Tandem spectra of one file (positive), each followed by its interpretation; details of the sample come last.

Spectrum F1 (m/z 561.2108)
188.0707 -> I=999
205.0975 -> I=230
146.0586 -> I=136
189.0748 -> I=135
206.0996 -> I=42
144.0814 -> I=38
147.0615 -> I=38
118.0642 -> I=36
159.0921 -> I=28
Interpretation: Formula only (level 4): C26H25FN10O4, [M+H]+. Elutes at 54 s.

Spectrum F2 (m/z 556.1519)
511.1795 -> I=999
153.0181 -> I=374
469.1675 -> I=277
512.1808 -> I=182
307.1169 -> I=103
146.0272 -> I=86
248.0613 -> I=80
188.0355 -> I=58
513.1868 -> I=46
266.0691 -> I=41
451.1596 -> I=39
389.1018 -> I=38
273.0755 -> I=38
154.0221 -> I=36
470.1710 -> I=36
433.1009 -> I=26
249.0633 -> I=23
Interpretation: No confident match or formula. Elutes at 214 s.

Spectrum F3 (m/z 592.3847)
255.2100 -> I=999 C19H27+
589.3553 -> I=909
592.3841 -> I=737 C33H54NO8+ precursor
140.1067 -> I=475 C8H14NO+
435.2745 -> I=420 C25H39O6+
256.2144 -> I=412
574.3737 -> I=384 C33H52NO7+ loss of H2O
590.3592 -> I=323
161.1320 -> I=265 C12H17+
436.2774 -> I=206
575.3752 -> I=189
273.2217 -> I=154 C19H29O+
576.3855 -> I=145
147.1170 -> I=115 C11H15+
162.1348 -> I=94
274.2251 -> I=76
145.0492 -> I=72 C6H9O4+
124.0393 -> I=70 C6H6NO2+
Interpretation: C33H54NO8+; most likely C33H53NO8 as [M+H]+. No structure assigned. Likely class: Steroids and steroid derivatives. Estimated probability 0.91. Elutes at 266 s.
Candidates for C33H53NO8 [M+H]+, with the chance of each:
- 0.11 CC1CNC2(OC3CC4C5CCC6CC(OC7OC(CO)C(O)C(O)C7O)CCC6(C)C5CCC4(C)C3C2C)C(=O)C1 (in silico)
- 0.04 CC1CN=C(C(C)C2CCC3C4CC(O)C5CC(OC6OC(CO)C(O)C(O)C6O)CCC5(C)C4CCC23C)CC1=O (in silico)
- 0.85 something else

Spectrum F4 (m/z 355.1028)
163.0387 -> I=999 C9H7O3+
177.0540 -> I=427
145.0277 -> I=260 C9H5O2+
135.0447 -> I=217 C8H7O2+
195.0642 -> I=104
117.0343 -> I=75 C8H5O+
164.0421 -> I=63
149.0595 -> I=25
178.0581 -> I=22
Interpretation: Level 3: C16H18O9 | [M+H]+ | Chlorogenic Acid or isomer | c1(O)cc(C=CC(=O)OC2CC(O)(C(=O)O)CC(O)C2O)ccc1O The isomer Cryptochlorogenic acid (O=C(C=Cc1ccc(O)c(O)c1)OC1C(O)CC(O)(C(=O)O)CC1O) fits about as well. Belongs to Organooxygen compounds. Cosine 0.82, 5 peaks. Elutes at 115 s.

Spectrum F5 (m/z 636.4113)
576.3902 -> I=999 C33H54NO7+ loss of C2H4O2
636.4105 -> I=444 C35H58NO9+ precursor
577.3932 -> I=407
255.2110 -> I=402 C19H27+
435.2748 -> I=287 C25H39O6+
547.3631 -> I=159 C32H51O7+ loss of C3H7NO2
149.0963 -> I=132 C10H13O+
618.4004 -> I=100 C35H56NO8+ loss of H2O
436.2785 -> I=94
256.2142 -> I=84
161.1326 -> I=74 C12H17+
578.3954 -> I=72
558.3803 -> I=69 C33H52NO6+ loss of C2H6O3
273.2216 -> I=63 C19H29O+
548.3682 -> I=62
163.1115 -> I=54 C11H15O+
619.4045 -> I=40
559.3747 -> I=37
Interpretation: C35H58NO9+; most likely C35H57NO9 as [M+H]+. No structure assigned. Likely class: Steroids and steroid derivatives. Estimated probability 0.95. Elutes at 257 s.
Candidates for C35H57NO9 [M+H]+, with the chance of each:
- 0.19 CC(=O)OC1CC(C)CNC12OC1CC3C4CCC5CC(OC6OC(CO)C(O)C(O)C6O)CCC5(C)C4CCC3(C)C1C2C (in silico)
- 0.81 something else

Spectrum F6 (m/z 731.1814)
377.0840 -> I=999 C16H18NaO9+
375.1256 -> I=284 C14H24NaO10+
378.0899 -> I=216
163.0389 -> I=104 C9H7O3+
215.0527 -> I=32
359.0750 -> I=31
376.1220 -> I=23
379.0861 -> I=21
Interpretation: The ion is C32H36NaO18+. Likely class: Organooxygen compounds. Estimated probability 1.00. Elutes at 124 s.

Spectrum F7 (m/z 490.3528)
430.3316 -> I=999 C27H44NO3+ loss of C2H4O2
273.2217 -> I=505 C19H29O+
490.3528 -> I=464 C29H48NO5+ precursor
412.3208 -> I=332 C27H42NO2+ loss of C2H6O3
431.3351 -> I=318
383.2946 -> I=315 C26H39O2+
255.2102 -> I=223 C19H27+
161.1323 -> I=185 C12H17+
472.3425 -> I=150 C29H46NO4+ loss of H2O
274.2244 -> I=122
413.3250 -> I=110
384.2983 -> I=89
121.0652 -> I=70 C8H9O+
473.3476 -> I=57
414.3311 -> I=52
147.0442 -> I=51 C9H7O2+
161.0968 -> I=48 C11H13O+
147.1156 -> I=47 C11H15+
Interpretation: C29H48NO5+; most likely C29H47NO5 as [M+H]+. No structure assigned. Estimated probability 0.94. Elutes at 253 s.
Candidates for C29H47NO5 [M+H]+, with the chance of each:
- 0.15 CC(=O)OC1CC(CO)CNC12OC1CC3C4CCC5CC(O)CCC5(C)C4CCC3(C)C1C2C (in silico)
- 0.03 CC(=O)OC1CCC2(C)C(CCC3C2CCC2(C)C3CC3OC4(NCC(CO)CC4O)C(C)C32)C1 (in silico)
- 0.82 something else

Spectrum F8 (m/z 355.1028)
163.0389 -> I=999 C9H7O3+
135.0436 -> I=189 C8H7O2+
145.0283 -> I=131 C9H5O2+
164.0420 -> I=67
117.0325 -> I=53 C8H5O+
Interpretation: Putatively Chlorogenic Acid (C16H18O9, [M+H]+): O=C(C=Cc1ccc(O)c(O)c1)OC1CC(O)(C(=O)O)CC(O)C1O Could also be Cryptochlorogenic acid (O=C(C=Cc1ccc(O)c(O)c1)OC1C(O)CC(O)(C(=O)O)CC1O). Elutes at 127 s.

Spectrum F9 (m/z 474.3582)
414.3378 -> I=999 C27H44NO2+ loss of C2H4O2
273.2216 -> I=812 C19H29O+
415.3404 -> I=347
474.3570 -> I=328 C29H48NO4+ precursor
133.1009 -> I=305 C10H13+
385.3102 -> I=273 C26H41O2+ loss of C3H7NO2
255.2107 -> I=264 C19H27+
161.1323 -> I=255 C12H17+
137.0957 -> I=243 C9H13O+
149.0950 -> I=193 C10H13O+
191.1438 -> I=186
274.2249 -> I=182
396.3232 -> I=152
435.2006 -> I=148
456.3478 -> I=110 C29H46NO3+ loss of H2O
163.1110 -> I=102 C11H15O+
107.0860 -> I=84 C8H11+
397.3241 -> I=82
Interpretation: The ion is C29H48NO4+. Estimated probability 0.99. Elutes at 257 s.

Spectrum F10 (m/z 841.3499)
522.2236 -> I=999 C28H32N3O7+
523.2270 -> I=367
490.1982 -> I=244
204.0654 -> I=237 C11H10NO3+
679.2969 -> I=211 C35H43N4O10+
627.2471 -> I=172 C27H39N4O13+
647.2705 -> I=120
357.1443 -> I=119 C19H21N2O5+
337.1177 -> I=116 C19H17N2O4+
373.1394 -> I=106 C19H21N2O6+
464.2167 -> I=106 C26H30N3O5+
680.2996 -> I=98
325.1177 -> I=92 C18H17N2O4+
684.2758 -> I=83 C34H42N3O12+
628.2491 -> I=75
166.0859 -> I=71 C9H12NO2+
524.2288 -> I=69
491.2008 -> I=67
Interpretation: C41H53N4O15+; most likely C41H52N4O15 as [M+H]+. No structure assigned. Likely class: Tetrapyrroles and derivatives. Estimated probability 0.92. Elutes at 237 s.
Candidates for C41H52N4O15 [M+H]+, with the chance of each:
- 0.50 COC(=O)C1C(=O)c2c([nH]c(Cc3[nH]c(C=O)c(C)c3CCOC3OC(CO)C(O)C(O)C3O)c2C)C1c1[nH]c(CC2NC(=O)C(C(O)CO)=C2C)c(C)c1CCC(=O)O
- 0.03 COC(=O)C1C(=O)c2c([nH]c(Cc3[nH]c(C=O)c(C)c3CCO)c2C)C1c1[nH]c(CC2NC(=O)C(C(O)CO)=C2C)c(C)c1CCC(=O)OC1OC(CO)C(O)C(O)C1O (in silico)
- 0.47 something else

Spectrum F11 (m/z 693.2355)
367.1366 -> I=999
349.0888 -> I=209 C15H18NaO8+
368.1414 -> I=153
347.1333 -> I=132 C15H23O9+
163.0389 -> I=96 C9H7O3+
301.1314 -> I=53
185.0414 -> I=37
165.0545 -> I=36
350.0858 -> I=28
369.1448 -> I=25
Interpretation: C31H42NaO16+; most likely C31H42O16 as [M+Na]+. No structure assigned. Estimated probability 0.98. Elutes at 122 s.

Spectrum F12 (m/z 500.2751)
457.2319 -> I=999 C21H39NaO7P+ loss of C2H5N
337.2751 -> I=339
458.2391 -> I=270
195.0028 -> I=153 C3H9NaO6P+
439.2213 -> I=97 C21H37NaO6P+ loss of C2H7NO
473.2002 -> I=89
500.2694 -> I=80 C23H44NNaO7P+ precursor
120.9672 -> I=76
311.2561 -> I=70 C17H36NaO3+
338.2765 -> I=69
95.0859 -> I=67 C7H11+
203.0534 -> I=60
377.2601 -> I=56
176.9910 -> I=52
97.1015 -> I=49 C7H13+
Interpretation: C23H44NNaO7P+; most likely C23H44NO7P as [M+Na]+. No structure assigned. Likely class: Glycerophospholipids. Estimated probability 0.99. Elutes at 405 s.

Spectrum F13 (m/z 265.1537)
145.0282 -> I=999 C9H5O2+
177.0551 -> I=815 C10H9O3+ loss of C4H12N2
117.0339 -> I=250 C8H5O+
149.0593 -> I=201 C9H9O2+
201.0574 -> I=107
137.0593 -> I=86 C8H9O2+
178.0571 -> I=73
146.0307 -> I=62
263.0706 -> I=58
134.0371 -> I=55
72.0816 -> I=41 C4H10N+
207.0639 -> I=39
235.0762 -> I=32
220.0491 -> I=28
163.0396 -> I=27
179.0650 -> I=27
236.0819 -> I=27
132.0366 -> I=26
Interpretation: Feruloylputrescine, COc1cc(C=CC(=O)NCCCCN)ccc1O or a close isomer (C14H20N2O3, [M+H]+). Estimated probability 0.96. Elutes at 62 s.
Candidates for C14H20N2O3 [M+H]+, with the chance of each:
- 0.47 Feruloylputrescine, COc1cc(C=CC(=O)NCCCCN)ccc1O
- 0.53 something else

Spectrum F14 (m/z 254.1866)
95.0605 -> I=999 C5H7N2+
112.0868 -> I=592 C5H10N3+
236.1762 -> I=153 C13H22N3O+ loss of H2O
254.1886 -> I=80 C13H24N3O2+ precursor
96.0629 -> I=48
83.0614 -> I=27
218.1650 -> I=23
Interpretation: The ion is C13H24N3O2+. Likely class: Fatty Acyls. Estimated probability 1.00. Elutes at 71 s.

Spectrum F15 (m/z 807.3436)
613.2656 -> I=999
490.1974 -> I=612 C27H28N3O6+
520.2086 -> I=607
522.2244 -> I=494
645.2927 -> I=481 C35H41N4O8+
337.1198 -> I=417 C7H21N4O11+
491.1984 -> I=388 C19H31N4O11+
614.2672 -> I=346
450.2014 -> I=330 C25H28N3O5+
523.2302 -> I=278
492.2070 -> I=262 C21H34NO12+
521.2117 -> I=249
652.2462 -> I=235 C33H38N3O11+
448.1846 -> I=224 C25H26N3O5+
325.1164 -> I=215 C18H17N2O4+
357.1458 -> I=209 C22H19N3O2+•
646.2988 -> I=200
166.0851 -> I=190 C9H12NO2+
Interpretation: C41H51N4O13+; most likely C41H50N4O13 as [M+H]+. No structure assigned. Likely class: Tetrapyrroles and derivatives. Estimated probability 0.93. Elutes at 280 s.
Candidates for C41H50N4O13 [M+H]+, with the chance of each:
- 0.50 C=CC1=C(C)C(Cc2[nH]c(C3c4[nH]c(Cc5[nH]c(C=O)c(C)c5CCOC5OC(CO)C(O)C(O)C5O)c(C)c4C(=O)C3C(=O)OC)c(CCC(=O)O)c2C)NC1=O
- 0.50 something else

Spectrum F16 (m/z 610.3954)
592.3849 -> I=999 C33H54NO8+ loss of H2O
593.3879 -> I=395
610.3955 -> I=291 C33H56NO9+ precursor
255.2109 -> I=241 C19H27+
435.2744 -> I=125 C25H39O6+
594.3901 -> I=67
256.2140 -> I=56
161.1327 -> I=53 C12H17+
545.3484 -> I=42 C32H49O7+ loss of CH7NO2
273.2215 -> I=35
576.3890 -> I=33
436.2791 -> I=31
574.3745 -> I=29
156.1023 -> I=27
147.1170 -> I=24
546.3489 -> I=23
Interpretation: C33H56NO9+; most likely C33H55NO9 as [M+H]+. No structure assigned. Likely class: Steroids and steroid derivatives. Estimated probability 0.95. Elutes at 246 s.
Candidates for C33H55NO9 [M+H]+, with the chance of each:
- 0.18 CC1C2C(CC3C4CCC5CC(OC6OC(CO)C(O)C(O)C6O)CCC5(C)C4CCC32C)OC12NCC(CO)CC2O (in silico)
- 0.82 something else

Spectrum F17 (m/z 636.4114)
576.3902 -> I=999 C33H54NO7+ loss of C2H4O2
636.4110 -> I=465 C35H58NO9+ precursor
577.3931 -> I=398
255.2108 -> I=343 C19H27+
435.2747 -> I=262 C25H39O6+
547.3635 -> I=161 C32H51O7+ loss of C3H7NO2
149.0960 -> I=108 C10H13O+
618.4001 -> I=94 C35H56NO8+ loss of H2O
436.2777 -> I=83
256.2144 -> I=72
578.3952 -> I=68
558.3787 -> I=64 C33H52NO6+ loss of C2H6O3
161.1326 -> I=61 C12H17+
548.3665 -> I=60
273.2208 -> I=53 C19H29O+
163.1117 -> I=51 C11H15O+
619.4031 -> I=40
559.3765 -> I=31
Interpretation: C35H58NO9+; most likely C35H57NO9 as [M+H]+. No structure assigned. Likely class: Steroids and steroid derivatives. Estimated probability 0.95. Elutes at 270 s.
Candidates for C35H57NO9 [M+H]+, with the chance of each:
- 0.19 CC(=O)OC1CC(C)CNC12OC1CC3C4CCC5CC(OC6OC(CO)C(O)C(O)C6O)CCC5(C)C4CCC3(C)C1C2C (in silico)
- 0.81 something else

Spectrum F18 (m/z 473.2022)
123.0802 -> I=999 C8H11O+
207.1375 -> I=950 C13H19O2+
95.0857 -> I=778 C7H11+
149.0964 -> I=668 C10H13O+
189.1275 -> I=365 C13H17O+
135.1170 -> I=354 C10H15+
161.1324 -> I=262 C12H17+
119.0852 -> I=193 C9H11+
165.1264 -> I=186 C11H17O+
147.1159 -> I=170 C11H15+
208.1422 -> I=162
113.0600 -> I=157 C6H9O2+
121.1015 -> I=121 C9H13+
151.0757 -> I=106 C9H11O2+
156.0783 -> I=103
150.1010 -> I=95
127.0394 -> I=93 C6H7O3+
179.1446 -> I=87
Interpretation: C22H33O11+; most likely C22H32O11 as [M+H]+. No structure assigned. Estimated probability 0.92. Elutes at 220 s.

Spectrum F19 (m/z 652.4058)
592.3852 -> I=999 C33H54NO8+ loss of C2H4O2
652.4061 -> I=809 C35H58NO10+ precursor
593.3885 -> I=398
430.3325 -> I=363 C27H44NO3+
412.3210 -> I=313 C27H42NO2+
273.2214 -> I=219 C19H29O+
383.2957 -> I=170 C26H39O2+
472.3431 -> I=146 C29H46NO4+
431.3351 -> I=130
413.3245 -> I=109
255.2113 -> I=67 C19H27+
594.3919 -> I=67
490.3527 -> I=59 C29H48NO5+
473.3462 -> I=48
274.2247 -> I=47
384.2984 -> I=45
634.3965 -> I=43 C35H56NO9+ loss of H2O
161.1333 -> I=34
Interpretation: C35H58NO10+; most likely C35H57NO10 as [M+H]+. No structure assigned. Likely class: Steroids and steroid derivatives. Estimated probability 0.95. Elutes at 240 s.
Candidates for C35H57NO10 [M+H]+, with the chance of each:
- 0.15 CC(=O)OC1CC(CO)CNC12OC1CC3C4CCC5CC(OC6OC(CO)C(O)C(O)C6O)CCC5(C)C4CCC3(C)C1C2C (in silico)
- 0.85 something else

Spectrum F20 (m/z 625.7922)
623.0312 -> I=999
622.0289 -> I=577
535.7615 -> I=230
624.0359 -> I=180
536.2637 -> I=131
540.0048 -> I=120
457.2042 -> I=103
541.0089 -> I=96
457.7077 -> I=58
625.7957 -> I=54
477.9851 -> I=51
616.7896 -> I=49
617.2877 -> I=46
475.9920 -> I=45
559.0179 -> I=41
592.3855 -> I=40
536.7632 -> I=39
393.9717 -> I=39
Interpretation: Unassigned. Elutes at 218 s.

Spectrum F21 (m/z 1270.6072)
443.3161 -> I=999 C28H43O4+
605.3688 -> I=457
295.1025 -> I=436 C11H19O9+
325.1131 -> I=355 C12H21O10+
163.0600 -> I=312 C6H11O5+
444.3201 -> I=311
273.2211 -> I=201 C19H29O+
606.3724 -> I=185
135.0804 -> I=179 C9H11O+
145.0495 -> I=147 C6H9O4+
383.2951 -> I=130 C26H39O2+
425.3057 -> I=130 C28H41O3+
1270.6069 -> I=124 C58H96NO29+ precursor
1090.5430 -> I=87 C52H84NO23+
259.0811 -> I=76 C11H15O7+
133.0494 -> I=74 C5H9O4+
255.2105 -> I=70 C19H27+
545.3486 -> I=68
Interpretation: The ion is C58H96NO29+. Estimated probability 0.95. Elutes at 226 s.
Candidates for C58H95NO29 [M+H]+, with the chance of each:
- 0.30 Esculeoside A, CC(=O)OC1CC(COC2OC(CO)C(O)C(O)C2O)CNC12OC1CC3C4CCC5CC(OC6OC(CO)C(OC7OC(CO)C(O)C(OC8OCC(O)C(O)C8O)C7OC7OC(CO)C(O)C(O)C7O)C(O)C6O)CCC5(C)C4CCC3(C)C1C2C
- 0.04 CC(=O)OC1C(OC2OC(CO)C(O)C(O)C2O)C(C)CNC12OC1CC3C4CCC5CC(OC6OC(CO)C(OC7OC(CO)C(O)C(OC8OCC(O)C(O)C8O)C7OC7OC(CO)C(O)C(O)C7O)C(O)C6O)CCC5(C)C4CCC3(C)C1C2C
- 0.66 something else

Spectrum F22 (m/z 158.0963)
143.0728 -> I=999 C10H9N+•
158.0977 -> I=148 C11H12N+ precursor
142.0647 -> I=127 C10H8N+ loss of CH4
115.0544 -> I=99 C9H7+ loss of C2H5N
117.0573 -> I=92
144.0772 -> I=82
130.0664 -> I=51
156.0816 -> I=34
116.0590 -> I=33
128.0505 -> I=29
141.0702 -> I=25
146.0569 -> I=23
Interpretation: The ion is C11H12N+. May be an in-source fragment. Estimated probability 1.00. Elutes at 178 s.

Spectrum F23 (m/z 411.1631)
411.1627 -> I=999 C18H28NaO9+ precursor
203.0532 -> I=445 C6H12NaO6+
231.0966 -> I=92
409.1095 -> I=80
147.0432 -> I=76 C9H7O2+
249.1113 -> I=40 C14H17O4+
148.0512 -> I=28
177.0535 -> I=27 C10H9O3+
Interpretation: C18H28NaO9+; most likely C18H28O9 as [M+Na]+. No structure assigned. Estimated probability 0.96. Elutes at 168 s.
Candidates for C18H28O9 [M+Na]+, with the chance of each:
- 0.10 beta-Glucopyranosyl-11-hydroxyjasmonic acid, CC(C=CCC1C(=O)CCC1CC(=O)O)OC1OC(CO)C(O)C(O)C1O
- 0.08 CC=CC(CC1C(=O)CCC1CC(=O)O)OC1OC(CO)C(O)C(O)C1O
- 0.82 something else

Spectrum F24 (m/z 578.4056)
578.4057 -> I=999 C33H56NO7+ precursor
255.2110 -> I=151 C19H27+
560.3940 -> I=94 C33H54NO6+ loss of H2O
161.1326 -> I=63 C12H17+
435.2740 -> I=39 C25H39O6+
561.3987 -> I=34
256.2139 -> I=32
147.1159 -> I=26 C11H15+
273.2211 -> I=24 C19H29O+
114.0910 -> I=23 C6H12NO+
576.3901 -> I=18
436.2802 -> I=12
126.1264 -> I=11
124.1126 -> I=11 C8H14N+
145.0489 -> I=10 C6H9O4+
159.1162 -> I=10 C12H15+
145.0999 -> I=9
173.1321 -> I=9 C13H17+
Interpretation: The ion is C33H56NO7+. Likely class: Steroids and steroid derivatives. Estimated probability 1.00. Elutes at 273 s.

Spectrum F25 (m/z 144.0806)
144.0802 -> I=999 C10H10N+ precursor
115.0541 -> I=691 C9H7+ loss of CH3N
117.0593 -> I=465
91.0543 -> I=254 C7H7+ loss of C3H3N
142.0647 -> I=191
116.0591 -> I=161
128.0502 -> I=103 C9H6N+ loss of CH4
127.0541 -> I=92 C10H7+ loss of NH3
103.0542 -> I=81 C8H7+ loss of C2H3N
89.0390 -> I=64 C7H5+ loss of C3H5N
118.0662 -> I=55
90.0459 -> I=41
126.0459 -> I=30
129.0573 -> I=26
102.0467 -> I=19
104.0513 -> I=15
Interpretation: The ion is C10H10N+. Likely class: Indoles and derivatives. Estimated probability 1.00. Elutes at 68 s.

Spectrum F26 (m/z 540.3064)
146.9819 -> I=999 C2H5NaO4P+
335.2584 -> I=652 C21H35O3+
481.2329 -> I=613 C23H39NaO7P+ loss of C3H9N
540.3052 -> I=219 C26H48NNaO7P+ precursor
336.2621 -> I=177
482.2357 -> I=151
357.2440 -> I=96
164.9920 -> I=68 C2H7NaO5P+
240.0977 -> I=42
86.0975 -> I=42
147.9881 -> I=37
109.1035 -> I=36
358.2465 -> I=33
135.1162 -> I=32
95.0859 -> I=30
483.2431 -> I=28
67.0560 -> I=28
261.2204 -> I=25
Interpretation: C26H48NNaO7P+; most likely C26H48NO7P as [M+Na]+. No structure assigned. Estimated probability 0.98. Elutes at 384 s.

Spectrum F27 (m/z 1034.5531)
1034.5538 -> I=999 C50H84NO21+ precursor
416.3531 -> I=69 C27H46NO2+
417.3387 -> I=63 C30H43N+•
1032.5386 -> I=44
741.4390 -> I=40 C39H65O13+
145.0500 -> I=33 C6H9O4+
255.2121 -> I=31
398.3416 -> I=29 C27H44NO+
397.3123 -> I=27
414.3380 -> I=25 C27H44NO2+
415.3246 -> I=24 C30H41N+•
273.2246 -> I=23
399.3250 -> I=23 C27H43O2+
578.4044 -> I=19 C33H56NO7+
163.0600 -> I=19 C6H11O5+
435.2780 -> I=17 C28H37NO3+•
127.0379 -> I=17 C6H7O3+
133.0500 -> I=17 C5H9O4+
Interpretation: Tomatine, CC1CCC2(NC1)OC1CC3C4CCC5CC(OC6OC(CO)C(OC7OC(CO)C(O)C(OC8OCC(O)C(O)C8O)C7OC7OC(CO)C(O)C(O)C7O)C(O)C6O)CCC5(C)C4CCC3(C)C1C2C or a close isomer (C50H83NO21, [M+H]+). Likely class: Steroids and steroid derivatives. Estimated probability 0.95. Elutes at 274 s.
Candidates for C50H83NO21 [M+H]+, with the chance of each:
- 0.41 Tomatine, CC1CCC2(NC1)OC1CC3C4CCC5CC(OC6OC(CO)C(OC7OC(CO)C(O)C(OC8OCC(O)C(O)C8O)C7OC7OC(CO)C(O)C(O)C7O)C(O)C6O)CCC5(C)C4CCC3(C)C1C2C
- 0.19 CC1CCC2(NC1)OC1CC3C4CCC5CC(OC6OC(CO)C(OC7OC(CO)C(OC8OCC(O)C(O)C8O)C(O)C7OC7OC(CO)C(O)C(O)C7O)C(O)C6O)CCC5(C)C4CCC3(C)C1C2C
- 0.40 something else

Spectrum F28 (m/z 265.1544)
145.0282 -> I=999 C9H5O2+
177.0546 -> I=994 C10H9O3+ feruloyl acylium
117.0333 -> I=289 C8H5O+
149.0595 -> I=247 C9H9O2+ (*C=Cc1ccc(O)c(OC)c1)
146.0313 -> I=66
178.0582 -> I=66
134.0361 -> I=39
89.0389 -> I=38 C7H5+
118.0371 -> I=22
150.0627 -> I=21
Interpretation: Feruloylputrescine, C14H20N2O3, [M+H]+, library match (level 2). SMILES COc1cc(C=CC(=O)NCCCCN)ccc1O. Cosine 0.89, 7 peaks. Elutes at 112 s.

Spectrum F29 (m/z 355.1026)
163.0388 -> I=999 C9H7O3+
177.0543 -> I=247
145.0284 -> I=222 C9H5O2+
135.0441 -> I=174 C8H7O2+
117.0329 -> I=75 C8H5O+
164.0427 -> I=61
195.0654 -> I=58
Interpretation: Putatively Chlorogenic Acid (C16H18O9, [M+H]+): O=C(C=Cc1ccc(O)c(O)c1)OC1CC(O)(C(=O)O)CC(O)C1O Could also be Cryptochlorogenic acid (O=C(C=Cc1ccc(O)c(O)c1)OC1C(O)CC(O)(C(=O)O)CC1O). (Organooxygen compounds). Elutes at 117 s.

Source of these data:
Source given for the study: food metagenome
Instrument: maXis
Extract: ethanol
Material: tomato
Time: Day 0
Method: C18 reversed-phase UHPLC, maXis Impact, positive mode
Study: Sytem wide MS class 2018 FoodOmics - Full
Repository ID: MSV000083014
